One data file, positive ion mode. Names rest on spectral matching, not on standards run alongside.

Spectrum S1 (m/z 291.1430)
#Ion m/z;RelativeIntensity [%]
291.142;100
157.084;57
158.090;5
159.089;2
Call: Ion C11H24NaO7+, likely [M+Na]+ of C11H24O7; structure open. Another ion of the same compound would help confirm this. (p = 0.91). It comes off at 1.4 min.
Assigned peaks: 291.142 = C11H24NaO7+ (precursor) | 157.084 = C6H14NaO3+

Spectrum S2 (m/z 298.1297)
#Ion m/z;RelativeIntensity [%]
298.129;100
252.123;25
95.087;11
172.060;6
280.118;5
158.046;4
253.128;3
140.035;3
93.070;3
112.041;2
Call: Best ion formula, uncertain: C14H20NO6+. (p = 0.79). It comes off at 3.3 min.
Assigned peaks: 298.129 = C14H20NO6+ (precursor) | 280.118 = C14H18NO5+ (H2O lost) | 252.123 = C13H18NO4+ (CH2O2 lost) | 172.060 = C7H10NO4+ | 158.046 = C6H8NO4+ | 140.035 = C6H6NO3+ | 112.041 = C5H6NO2+ | 95.087 = C7H11+ | 93.070 = C7H9+

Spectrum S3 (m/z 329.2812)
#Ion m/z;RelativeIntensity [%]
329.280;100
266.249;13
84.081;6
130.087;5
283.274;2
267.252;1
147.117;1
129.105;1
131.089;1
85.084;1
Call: [M+H]+ of C18H36N2O3. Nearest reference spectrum Lauroyl Lysine, CCCCCCCCCCCC(=O)NCCCCC(N)C(=O)O; the fit is partial, so an isomer is as likely. The isomer Lys-C12:0 fits about as well. It comes off at 4.6 min.
Assigned peaks: 329.280 = C18H37N2O3+ (precursor) | 266.249 = C17H32NO+ (CH5NO2 lost) | 147.117 = C11H15+ | 130.087 = C6H12NO2+ | 84.081 = C5H10N+

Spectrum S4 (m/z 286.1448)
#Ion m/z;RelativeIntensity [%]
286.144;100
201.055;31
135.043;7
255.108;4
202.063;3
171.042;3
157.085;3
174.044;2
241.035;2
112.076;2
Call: Composition C17H20NO3+; not identified further. Class: Benzodioxoles. (p = 1.00). It comes off at 5.0 min.
Assigned peaks: 286.144 = C17H20NO3+ (precursor) | 201.055 = C12H9O3+ (C5H11N lost) | 157.085 = C8H13O3+ | 135.043 = C8H7O2+ | 112.076 = C6H10NO+

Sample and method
Organism: Homo sapiens
Acquired on: maXis
Sample metadata: material: facial skin swab; clinical group: healthy; method: C18 reverse phase, ESI positive, maXis; extract: ethanol-water 1:1
Dataset: Shiseido skin samples
Tags: skin, beauty products
